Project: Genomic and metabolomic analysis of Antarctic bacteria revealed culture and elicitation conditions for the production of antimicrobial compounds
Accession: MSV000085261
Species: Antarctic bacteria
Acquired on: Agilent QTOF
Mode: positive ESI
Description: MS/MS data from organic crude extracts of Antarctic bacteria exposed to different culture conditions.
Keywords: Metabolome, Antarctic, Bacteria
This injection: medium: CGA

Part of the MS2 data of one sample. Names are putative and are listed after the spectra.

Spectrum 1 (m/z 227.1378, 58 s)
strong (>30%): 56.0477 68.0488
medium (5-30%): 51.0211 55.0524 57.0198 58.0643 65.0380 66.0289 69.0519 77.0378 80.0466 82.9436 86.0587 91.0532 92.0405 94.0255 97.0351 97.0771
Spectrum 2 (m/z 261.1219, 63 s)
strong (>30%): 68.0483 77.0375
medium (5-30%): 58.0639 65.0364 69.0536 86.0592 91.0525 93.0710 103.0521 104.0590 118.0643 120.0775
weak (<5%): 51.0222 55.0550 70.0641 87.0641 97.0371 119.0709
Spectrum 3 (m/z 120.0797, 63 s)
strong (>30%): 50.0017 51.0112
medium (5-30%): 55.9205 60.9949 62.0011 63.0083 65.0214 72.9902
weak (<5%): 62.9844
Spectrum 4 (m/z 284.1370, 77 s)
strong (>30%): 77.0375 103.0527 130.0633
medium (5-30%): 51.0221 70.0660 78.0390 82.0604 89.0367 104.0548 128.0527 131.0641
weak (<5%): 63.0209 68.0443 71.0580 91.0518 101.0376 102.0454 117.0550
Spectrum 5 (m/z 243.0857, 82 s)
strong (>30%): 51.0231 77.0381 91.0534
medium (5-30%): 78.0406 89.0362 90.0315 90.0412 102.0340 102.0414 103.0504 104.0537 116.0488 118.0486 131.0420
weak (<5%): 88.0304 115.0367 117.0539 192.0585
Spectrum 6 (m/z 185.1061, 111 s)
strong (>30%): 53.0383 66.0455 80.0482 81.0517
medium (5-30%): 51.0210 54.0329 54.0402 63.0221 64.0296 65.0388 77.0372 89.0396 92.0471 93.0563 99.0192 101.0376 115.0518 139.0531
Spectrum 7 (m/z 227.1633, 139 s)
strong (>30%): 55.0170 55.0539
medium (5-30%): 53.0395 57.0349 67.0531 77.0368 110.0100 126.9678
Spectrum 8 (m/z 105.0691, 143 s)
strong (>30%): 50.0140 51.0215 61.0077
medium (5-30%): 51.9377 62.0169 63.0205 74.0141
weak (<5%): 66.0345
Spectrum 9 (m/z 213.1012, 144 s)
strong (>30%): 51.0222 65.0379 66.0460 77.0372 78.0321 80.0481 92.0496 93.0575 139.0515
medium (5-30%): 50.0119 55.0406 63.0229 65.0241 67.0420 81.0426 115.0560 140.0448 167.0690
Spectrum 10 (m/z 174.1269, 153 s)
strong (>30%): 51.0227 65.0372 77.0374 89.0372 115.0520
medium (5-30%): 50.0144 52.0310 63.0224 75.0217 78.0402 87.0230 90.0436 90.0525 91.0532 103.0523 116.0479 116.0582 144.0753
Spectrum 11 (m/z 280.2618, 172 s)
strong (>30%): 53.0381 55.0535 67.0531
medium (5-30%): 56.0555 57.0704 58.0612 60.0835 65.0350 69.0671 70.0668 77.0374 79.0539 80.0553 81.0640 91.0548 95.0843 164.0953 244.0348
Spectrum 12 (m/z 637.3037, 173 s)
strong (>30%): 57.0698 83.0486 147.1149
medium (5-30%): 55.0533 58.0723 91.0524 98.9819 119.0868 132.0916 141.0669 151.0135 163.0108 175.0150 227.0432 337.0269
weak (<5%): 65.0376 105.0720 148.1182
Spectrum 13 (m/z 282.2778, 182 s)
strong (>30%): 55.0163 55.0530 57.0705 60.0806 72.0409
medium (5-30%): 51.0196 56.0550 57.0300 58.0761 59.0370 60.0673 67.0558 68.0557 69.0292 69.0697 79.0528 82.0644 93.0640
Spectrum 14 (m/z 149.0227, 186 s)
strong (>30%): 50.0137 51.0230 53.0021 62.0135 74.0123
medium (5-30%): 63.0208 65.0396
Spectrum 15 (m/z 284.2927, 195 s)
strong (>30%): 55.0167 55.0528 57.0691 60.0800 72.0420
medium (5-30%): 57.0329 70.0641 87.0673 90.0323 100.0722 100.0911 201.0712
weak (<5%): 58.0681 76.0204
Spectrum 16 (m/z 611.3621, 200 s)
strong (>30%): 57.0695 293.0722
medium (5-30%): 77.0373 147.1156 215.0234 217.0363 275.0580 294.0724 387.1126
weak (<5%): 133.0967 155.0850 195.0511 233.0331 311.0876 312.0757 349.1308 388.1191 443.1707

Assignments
1 (227.1378): Ion C11H19N2O3+, likely [M+H]+ of C11H18N2O3; structure open.
Chance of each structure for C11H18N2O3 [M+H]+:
- CC(C)CC1NC(=O)C2C(O)CCN2C1=O, p=10%
- cyclo(L-Leu-L-4-Hyp), CC(C)CC1NC(=O)C2CC(O)CN2C1=O, p=9%
- CCC(C)C1NC(=O)C2C(O)CCN2C1=O, p=6%
- CCC(C)C1NC(=O)C2CC(O)CN2C1=O, p=4%
- not listed, p=71%
Assigned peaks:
- m/z 55.0524 C4H7+
- m/z 56.0477 C3H6N+
- m/z 58.0643 C3H8N+
- m/z 65.0380 C5H5+
- m/z 68.0488 C4H6N+
- m/z 77.0378 C6H5+
- m/z 86.0587 C4H8NO+
- m/z 91.0532 C7H7+
- m/z 97.0771 C5H9N2+
2 (261.1219): Ion C14H17N2O3+, likely [M+H]+ of C14H16N2O3; structure open. Likely class: Carboxylic acids and derivatives.
Chance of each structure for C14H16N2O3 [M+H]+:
- cyclo(Phe-4-Hyp), O=C1C(Cc2ccccc2)N=C(O)C2CC(O)CN12, p=34%
- cyclo(-L-Phe-D-6-Hyp), O=C1C(Cc2ccccc2)N=C(O)C2(O)CCCN12, p=7%
- CC12CCC(=O)N1C(Cc1ccccc1)C(=O)N2O, p=6%
- O=C1NC(Cc2ccccc2)C(=O)N2CCC(O)C12, p=5%
- not listed, p=48%
Assigned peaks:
- m/z 55.0550 C4H7+
- m/z 58.0639 C3H8N+
- m/z 68.0483 C4H6N+
- m/z 77.0375 C6H5+
- m/z 86.0592 C4H8NO+
- m/z 91.0525 C7H7+
- m/z 93.0710 C7H9+
- m/z 118.0643 C8H8N+
- m/z 119.0709 C5H11O3+
3 (120.0797): Composition C8H10N+; not identified further. Possibly formed in the source. Estimated probability 0.99.
Assigned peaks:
- m/z 50.0017 C3N+ (C5H10 lost)
- m/z 62.0011 C4N+ (C4H10 lost)
4 (284.1370): Tentative: cyclo(L-Trp-L-Pro) (C16H17N3O2, [M+H]+), O=C1NC(Cc2c[nH]c3ccccc23)C(=O)N2CCCC12, or a close isomer. Belongs to Carboxylic acids and derivatives.
Assigned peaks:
- m/z 51.0221 C4H3+
- m/z 70.0660 C4H8N+
- m/z 77.0375 C6H5+
- m/z 89.0367 C7H5+
- m/z 103.0527 C8H7+
- m/z 130.0633 C9H8N+
5 (243.0857): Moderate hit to lumichrome, [nH]1c(=O)[nH]c2nc3cc(C)c(C)cc3nc2c1=O; C12H10N4O2 as [M+H]+. The formula is firmer than the structure. Belongs to Pteridines and derivatives.
Assigned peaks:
- m/z 51.0231 C4H3+
- m/z 77.0381 C6H5+
- m/z 91.0534 C7H7+
- m/z 102.0340 C7H4N+
- m/z 116.0488 C8H6N+
6 (185.1061): Ion C12H13N2+, likely [M+H]+ of C12H12N2; structure open. Estimated probability 0.97.
Assigned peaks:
- m/z 53.0383 C4H5+
- m/z 54.0329 C3H4N+
- m/z 63.0221 C5H3+
- m/z 65.0388 C5H5+
- m/z 77.0372 C6H5+
- m/z 80.0482 C5H6N+
- m/z 89.0396 C7H5+ (C5H8N2 lost)
- m/z 101.0376 C8H5+ (C4H8N2 lost)
- m/z 139.0531 C11H7+ (CH6N2 lost)
7 (227.1633): Ion C13H23O3+, likely [M+H]+ of C13H22O3; structure open.
Chance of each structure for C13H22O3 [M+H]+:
- 8-ethenoxyoctyl prop-2-enoate, C=COCCCCCCCCOC(=O)C=C, p=12%
- not listed, p=88%
Assigned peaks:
- m/z 53.0395 C4H5+
- m/z 55.0170 C3H3O+
- m/z 55.0539 C4H7+
- m/z 57.0349 C3H5O+
- m/z 67.0531 C5H7+
- m/z 77.0368 C6H5+
8 (105.0691): Composition C8H9+; not identified further.
Assigned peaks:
- m/z 51.0215 C4H3+ (C4H6 lost)
9 (213.1012): Ion C13H13N2O+, likely [M+H]+ of C13H12N2O; structure open.
Chance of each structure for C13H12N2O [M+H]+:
- 2-[(E)-(phenylhydrazinylidene)methyl]phenol, Oc1ccccc1C=NNc1ccccc1, p=14%
- 1,3-Diphenylurea, O=C(Nc1ccccc1)Nc1ccccc1, p=12%
- N'-Phenylbenzohydrazide, O=C(NNc1ccccc1)c1ccccc1, p=3%
- not listed, p=71%
Assigned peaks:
- m/z 51.0222 C4H3+
- m/z 63.0229 C5H3+
- m/z 65.0379 C5H5+
- m/z 77.0372 C6H5+
- m/z 78.0321 C5H4N+
- m/z 80.0481 C5H6N+
- m/z 92.0496 C6H6N+
10 (174.1269): Composition C12H16N+; not identified further.
Assigned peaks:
- m/z 51.0227 C4H3+
- m/z 63.0224 C5H3+
- m/z 65.0372 C5H5+
- m/z 77.0374 C6H5+ (C6H11N lost)
- m/z 89.0372 C7H5+ (C5H11N lost)
- m/z 91.0532 C7H7+ (C5H9N lost)
- m/z 103.0523 C8H7+ (C4H9N lost)
- m/z 116.0479 C8H6N+ (C4H10 lost)
11 (280.2618): Composition C18H34NO+; not identified further.
Assigned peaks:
- m/z 53.0381 C4H5+
- m/z 55.0535 C4H7+
- m/z 57.0704 C4H9+
- m/z 67.0531 C5H7+
- m/z 77.0374 C6H5+
- m/z 79.0539 C6H7+
- m/z 91.0548 C7H7+
- m/z 95.0843 C7H11+
12 (637.3037): C23H46N6NaO13+ fits the precursor and fragments; [M+Na]+ of C23H46N6O13. Structure not assigned.
Assigned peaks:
- m/z 55.0533 C4H7+
- m/z 57.0698 C4H9+
- m/z 83.0486 C5H7O+
- m/z 119.0868 C9H11+
13 (282.2778): Composition C18H36NO+; not identified further.
Assigned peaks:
- m/z 55.0163 C3H3O+
- m/z 55.0530 C4H7+
- m/z 57.0705 C4H9+
- m/z 60.0806 C3H10N+
- m/z 69.0697 C5H9+
- m/z 79.0528 C6H7+
- m/z 82.0644 C5H8N+
14 (149.0227): Composition C8H5O3+; not identified further.
Assigned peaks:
- m/z 51.0230 C4H3+ (C4H2O3 lost)
- m/z 53.0021 C3HO+ (C5H4O2 lost)
- m/z 65.0396 C5H5+ (C3O3 lost)
15 (284.2927): Composition C18H38NO+; not identified further.
Assigned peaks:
- m/z 55.0167 C3H3O+
- m/z 55.0528 C4H7+
- m/z 57.0329 C3H5O+
- m/z 57.0691 C4H9+
- m/z 60.0800 C3H10N+
- m/z 70.0641 C4H8N+
16 (611.3621): Ion C40H52O3P+, likely [M+H]+ of C40H51O3P; structure open. Likely class: Benzene and substituted derivatives. Estimated probability 0.96.
Chance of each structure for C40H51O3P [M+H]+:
- CC(C)(C)c1ccc(OP(=O)(Oc2ccc(C(C)(C)C)cc2C(C)(C)C)c2ccc(-c3ccccc3)cc2)c(C(C)(C)C)c1, p=7%
- CC(C)(C)c1ccc(OP(Oc2ccccc2-c2ccccc2)Oc2ccc(C(C)(C)C)cc2C(C)(C)C)c(C(C)(C)C)c1 (in silico), p=5%
- CC(C)(C)c1ccc(OP(Oc2ccc(-c3ccccc3)cc2)Oc2ccc(C(C)(C)C)cc2C(C)(C)C)c(C(C)(C)C)c1 (in silico), p=3%
- not listed, p=85%
Assigned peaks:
- m/z 57.0695 C4H9+
- m/z 77.0373 C6H5+
- m/z 147.1156 C11H15+
- m/z 387.1126 C24H20O3P+
